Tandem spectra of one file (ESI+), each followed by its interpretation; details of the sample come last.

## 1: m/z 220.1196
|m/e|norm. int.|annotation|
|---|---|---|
|136.0619|1.00|C5H6N5+ protonated adenine|
|148.0619|0.03|C6H6N5+ (*CNc1ncnc2nc[nH]c12)|
|185.0824|0.06|C10H9N4+ (loss of H2O + NH3)|
|202.1088|0.11|C10H12N5+ (loss of H2O)|
|220.1195|0.37|C10H14N5O+ precursor|
Interpretation: Putatively Zeatin (C10H13N5O, [M+H]+): CC(=CCNc1ncnc2nc[nH]c12)CO. RT 0.8 min.

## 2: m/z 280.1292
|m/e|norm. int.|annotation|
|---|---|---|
|87.0554|0.40|C3H7N2O+|
|91.0543|0.17|C7H7+ benzyl/tropylium|
|120.0809|0.61|C8H10N+ phenylalanine immonium|
|166.0864|0.32|C9H12NO2+ (*NC(Cc1ccccc1)C(=O)O)|
|175.0867|0.63|C10H11N2O+|
|200.0707|1.00|C12H10NO2+ (loss of CH8N2O2)|
|221.0923|0.42|C11H13N2O3+ (*C(N)C(=O)NC(Cc1ccccc1)C(=O)O)|
|245.0919|0.12|C13H13N2O3+ (loss of H2O + NH3)|
|246.0764|0.61||
|263.1028|0.22|C13H15N2O4+ (loss of NH3)|
Interpretation: Neutral formula C13H17N3O4 ([M+H]+); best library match asparaginyl-phenylalanine, SMILES NC(=O)CC(N)C(=O)NC(Cc1ccccc1)C(=O)O. RT 0.8 min.

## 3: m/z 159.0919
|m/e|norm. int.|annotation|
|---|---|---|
|55.9350|0.02||
|115.0545|0.02||
|117.0573|0.03||
|130.0652|0.12|C9H8N+ (loss of CH3N)|
|132.0809|0.62|C9H10N+ (loss of HCN)|
|142.0653|0.08|C10H8N+ (loss of NH3)|
|146.9616|0.01||
|159.0919|1.00|C10H11N2+ precursor|
Interpretation: Ion C10H11N2+, likely [M+H]+ of C10H10N2; structure open. RT 0.8 min.
Structure candidates for C10H10N2 [M+H]+, most likely first: 1,2,3,4-tetrahydropyrrolo[2,3-b]indole, c1ccc2c3c([nH]c2c1)NCC3 0.13; not listed 0.87

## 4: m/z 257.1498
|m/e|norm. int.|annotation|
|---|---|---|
|99.0441|0.05|C5H7O2+|
|99.0918|0.35|C5H11N2+|
|113.0598|0.06|C6H9O2+|
|127.0391|0.10|C6H7O3+|
|153.1024|0.05|C8H13N2O+|
|179.1180|0.17|C10H15N2O+ (loss of C2H6O3)|
|207.1130|0.13|C11H15N2O2+ (loss of CH6O2)|
|225.1237|0.46|C11H17N2O3+ (loss of CH4O)|
|239.1392|0.09|C12H19N2O3+ (loss of H2O)|
|257.1499|1.00|C12H21N2O4+ precursor|
Interpretation: The ion is C12H21N2O4+. RT 0.9 min.

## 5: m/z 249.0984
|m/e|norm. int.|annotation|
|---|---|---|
|70.0655|1.00|C4H8N+|
|109.0398|0.09|C5H5N2O+|
|124.0507|0.12|C5H6N3O+|
|152.0456|0.38|C6H6N3O2+ (loss of C5H7NO)|
|178.0977|0.18|C9H12N3O+ (loss of C2HNO2)|
|204.0777|0.08|C10H10N3O2+ (loss of CH3NO)|
|206.0929|0.08|C10H12N3O2+ (loss of HNCO)|
|221.1037|0.26|C10H13N4O2+ (loss of CO)|
|232.0726|0.10|C11H10N3O3+ (loss of NH3)|
|249.0989|0.66|C11H13N4O3+ precursor|
Interpretation: The ion is C11H13N4O3+. Class: Carboxylic acids and derivatives. RT 0.9 min.

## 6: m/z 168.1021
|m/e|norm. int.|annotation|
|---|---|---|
|98.0965|0.02||
|140.1071|0.02||
|150.0915|1.00|C9H12NO+ (loss of H2O)|
|168.1020|0.34|C9H14NO2+ precursor|
Interpretation: Ion C9H14NO2+, likely [M+H]+ of C9H13NO2; structure open. RT 0.9 min.
Structure candidates for C9H13NO2 [M+H]+, most likely first: 5-acetyl-2,6-dimethyl-2,3-dihydro-1H-pyridin-4-one, CC(=O)C1=C(C)NC(C)CC1=O 0.11; not listed 0.89

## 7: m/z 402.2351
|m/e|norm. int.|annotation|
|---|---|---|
|72.0811|1.00|C4H10N+|
|86.0966|0.28|C5H12N+|
|129.1023|0.10|C6H13N2O+|
|133.0609|0.50|C4H9N2O3+|
|157.0974|0.05|C7H13N2O2+|
|171.1129|0.26|C8H15N2O2+|
|215.1029|0.05|C9H15N2O4+|
|225.1599|0.08|C12H21N2O2+|
|232.1296|0.12|C9H18N3O4+|
|270.1815|0.09|C13H24N3O3+|
Interpretation: Ion C17H32N5O6+, likely [M+H]+ of C17H31N5O6; structure open. RT 0.9 min.
Structure candidates for C17H31N5O6 [M+H]+, most likely first: CCC(C)C(N)C(=O)NCC(=O)NC(C(=O)NC(CC(N)=O)C(=O)O)C(C)C (in silico) 0.10; CC(C)CC(N)C(=O)NCC(=O)NC(C(=O)NC(CC(N)=O)C(=O)O)C(C)C (in silico) 0.06; not listed 0.84

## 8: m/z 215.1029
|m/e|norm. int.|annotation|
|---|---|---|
|70.0655|0.03|C4H8N+|
|86.0966|0.03||
|87.0442|0.78|C4H7O2+|
|101.0711|0.24|C4H9N2O+|
|112.0758|0.25|C6H10NO+|
|129.0660|0.41|C5H9N2O2+ (loss of C4H6O2)|
|130.0864|0.47|C6H12NO2+ (loss of C3H3NO2)|
|187.1079|0.19|C8H15N2O3+ (loss of CO)|
|197.0919|0.06|C9H13N2O3+ (loss of H2O)|
|215.1030|1.00|C9H15N2O4+ precursor|
Interpretation: Ion C9H15N2O4+, likely [M+H]+ of C9H14N2O4; structure open. Class: Carboxylic acids and derivatives. RT 0.9 min.

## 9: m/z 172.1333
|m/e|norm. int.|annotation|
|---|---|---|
|56.0500|0.05|C3H6N+|
|74.0604|1.00|C3H8NO+ (loss of C6H10O)|
|83.0494|0.03|C5H7O+ (loss of C4H11NO)|
|87.1001|0.03||
|88.0760|0.03||
|99.0805|0.04|C6H11O+ (loss of C3H7NO)|
|144.0810|0.05||
|148.9773|0.07||
|154.0865|0.05||
|172.1334|0.12|C9H18NO2+ precursor|
Interpretation: [M+H]+ of C9H17NO2; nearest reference CC1(C)CC(=O)CC(C)(C)N1O, or a close isomer. RT 0.9 min.

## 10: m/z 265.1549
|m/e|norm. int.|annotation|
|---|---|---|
|84.0810|0.87|C5H10N+|
|91.0544|0.29|C7H7+|
|101.1075|0.04||
|129.1024|1.00|C6H13N2O+|
|130.0864|0.34|C6H12NO2+|
|147.1129|0.21|C6H15N2O2+|
|202.1231|0.07|C13H16NO+ (loss of CH5NO2)|
|229.1339|0.07|C14H17N2O+ (loss of 2 H2O)|
|247.1440|0.08|C14H19N2O2+ (loss of H2O)|
|265.1551|0.55|C14H21N2O3+ precursor|
Interpretation: Ion C14H21N2O3+, likely [M+H]+ of C14H20N2O3; structure open. Class: Carboxylic acids and derivatives. RT 0.9 min.
Structure candidates for C14H20N2O3 [M+H]+, most likely first: 6-amino-2-[(2-phenylacetyl)amino]hexanoic acid, NCCCCC(NC(=O)Cc1ccccc1)C(=O)O (in silico) 0.12; not listed 0.88

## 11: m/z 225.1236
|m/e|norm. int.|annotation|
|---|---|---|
|69.0705|0.04||
|84.0446|0.52|C4H6NO+|
|86.0966|1.00|C5H12N+|
|129.0661|0.20|C5H9N2O2+ (loss of C6H8O)|
|165.1020|0.06|C9H13N2O+ (loss of C2H4O2)|
|179.1180|0.07|C10H15N2O+ (loss of CH2O2)|
|193.1340|0.13||
|197.1287|0.43|C10H17N2O2+ (loss of CO)|
|207.1142|0.05||
|225.1239|0.31|C11H17N2O3+ precursor|
Interpretation: The ion is C11H17N2O3+. Class: Carboxylic acids and derivatives. RT 1.0 min.
Structure candidates, most likely first: Pyroglutamylleucine, CC(C)CC(NC(=O)C1CCC(=O)N1)C(=O)O as [M+H-H2O]+ 0.14; CC(C)CC1NC(=O)C(CCC(=O)O)NC1=O as [M+H-H2O]+ 0.13; CC(C)CC1NC(=O)C2CC(=O)CN2C1=O as [M+H]+ (in silico) 0.03; not listed 0.70

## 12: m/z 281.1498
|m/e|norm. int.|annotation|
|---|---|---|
|70.0655|0.07||
|84.0810|1.00|C5H10N+|
|107.0493|0.17|C7H7O+|
|130.0864|0.51|C6H12NO2+|
|147.1130|0.43|C6H15N2O2+|
|178.0977|0.08||
|218.1179|0.18|C13H16NO2+ (loss of CH5NO2)|
|221.0904|0.10||
|249.0987|0.12||
|281.1505|0.11|C14H21N2O4+ precursor|
Interpretation: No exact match. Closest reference: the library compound, NCCCCC(NC(=O)Cc1ccccc1)C(=O)O ([M+H]+ 265.1547), shifted by +15.9949 (+O). Ion C14H21N2O4+, neutral C14H20N2O4. The formula is firmer than the structure. RT 1.0 min.

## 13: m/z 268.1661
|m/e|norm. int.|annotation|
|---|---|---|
|70.0656|0.09|C4H8N+|
|74.0604|0.17|C3H8NO+|
|84.0811|0.14|C5H10N+|
|125.0713|0.09|C6H9N2O+|
|126.0914|0.06|C7H12NO+|
|153.1023|0.05|C8H13N2O+|
|167.0907|0.06||
|209.1288|1.00|C11H17N2O2+ (loss of C2H5NO)|
|226.1555|0.39|C11H20N3O2+ (loss of C2H2O)|
|268.1659|0.48|C13H22N3O3+ precursor|
Interpretation: Ion C13H22N3O3+, likely [M+H]+ of C13H21N3O3; structure open. RT 1.0 min.
Structure candidates for C13H21N3O3 [M+H]+, most likely first: CC(=O)NCCCCC1NC(=O)C2CCCN2C1=O (in silico) 0.21; not listed 0.79

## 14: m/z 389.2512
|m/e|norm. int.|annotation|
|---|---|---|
|60.0561|0.11||
|70.0655|0.19|C4H8N+|
|84.0810|0.09|C5H10N+|
|86.0966|0.14|C5H12N+|
|116.0708|0.11|C5H10NO2+|
|143.1184|0.09|C7H15N2O+|
|158.0926|0.17|C6H12N3O2+|
|175.1191|0.69|C6H15N4O2+|
|187.1443|0.47|C9H19N2O2+|
|389.2513|1.00|C16H33N6O5+ precursor|
Interpretation: Ion C16H33N6O5+, likely [M+H]+ of C16H32N6O5; structure open. RT 1.1 min.

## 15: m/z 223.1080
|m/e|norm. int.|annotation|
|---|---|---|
|70.0656|0.21|C4H8N+|
|71.0689|0.13||
|149.0127|0.03||
|167.0228|0.02||
|177.1024|0.13|C10H13N2O+ (loss of CH2O2)|
|191.0822|0.03||
|205.0975|1.00|C11H13N2O2+ (loss of H2O)|
|223.1058|0.14|C11H15N2O3+ precursor|
Interpretation: Ion C11H15N2O3+, likely [M+H]+ of C11H14N2O3; structure open. RT 1.2 min.
Structure candidates for C11H14N2O3 [M+H]+, most likely first: O=Cc1ccc(CO)n1C(=O)C1CCCN1 0.08; Glycyl-phenylalanine, NCC(=O)NC(Cc1ccccc1)C(=O)O 0.07; not listed 0.85

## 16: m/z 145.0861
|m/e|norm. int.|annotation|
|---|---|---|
|57.0341|0.58|C3H5O+ (loss of C4H8O2)|
|57.0704|0.03||
|71.0495|1.00|C4H7O+ (loss of C3H6O2)|
|89.0598|0.47|C4H9O2+ (loss of C3H4O)|
|122.0194|0.21||
|145.0861|0.44|C7H13O3+ precursor|
Interpretation: The ion is C7H13O3+. RT 1.2 min.
Structure candidates, most likely first: 1-butyrylglycerol, CCCC(=O)OCC(O)CO as [M+H-H2O]+ 0.30; [(2R)-oxiran-2-yl]methyl butanoate, CCCC(=O)OCC1CO1 as [M+H]+ 0.05; not listed 0.65

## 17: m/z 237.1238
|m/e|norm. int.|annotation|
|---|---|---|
|120.0810|0.08|C8H10N+|
|149.0128|0.02||
|166.0867|0.07|C9H12NO2+ (loss of C3H5NO)|
|177.1025|0.78|C10H13N2O+ (loss of C2H4O2)|
|191.0819|0.03||
|205.0975|1.00|C11H13N2O2+ (loss of CH4O)|
|209.1288|0.02||
|237.1237|0.28|C12H17N2O3+ precursor|
Interpretation: The ion is C12H17N2O3+. RT 1.2 min.

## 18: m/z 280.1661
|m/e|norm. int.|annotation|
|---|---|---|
|84.0812|0.03||
|99.0918|1.00|C5H11N2+|
|120.0809|0.06|C8H10N+|
|136.0762|0.02||
|138.0915|0.28|C8H12NO+|
|182.0814|0.58|C9H12NO3+ (loss of C5H10N2)|
|280.1660|0.40|C14H22N3O3+ precursor|
Interpretation: C14H22N3O3+ fits the precursor and fragments; [M+H]+ of C14H21N3O3. Structure not assigned. RT 1.2 min.

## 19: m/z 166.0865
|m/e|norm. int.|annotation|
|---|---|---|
|67.0547|0.12|C5H7+ (loss of C4H5NO2)|
|95.0493|0.07|C6H7O+ (loss of C3H5NO)|
|103.0543|0.04||
|120.0809|1.00|C8H10N+ (loss of CH2O2)|
|131.0494|0.04||
|138.0551|0.34|C7H8NO2+ (loss of C2H4)|
|166.0865|0.07|C9H12NO2+ precursor|
Interpretation: Ion C9H12NO2+, likely [M+H]+ of C9H11NO2; structure open. RT 1.2 min.
Structure candidates for C9H11NO2 [M+H]+, most likely first: Phenylalanine, NC(Cc1ccccc1)C(=O)O 0.49; not listed 0.51

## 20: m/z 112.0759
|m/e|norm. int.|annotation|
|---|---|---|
|69.0339|1.00|C4H5O+ (loss of C2H5N)|
|69.0703|0.07|C5H9+ (loss of HNCO)|
|70.0655|0.04||
|70.9422|0.04||
|82.0654|0.03||
|84.0810|0.28|C5H10N+ (loss of CO)|
|88.9525|0.02||
|112.0758|0.86|C6H10NO+ precursor|
Interpretation: The ion is C6H10NO+. Class: Pyrrolidines. RT 1.3 min.

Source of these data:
Source given for the study: Bacteria
MS platform: Q Exactive
Strain: JB182
Data set: Cheese culture extracts 20190516
MassIVE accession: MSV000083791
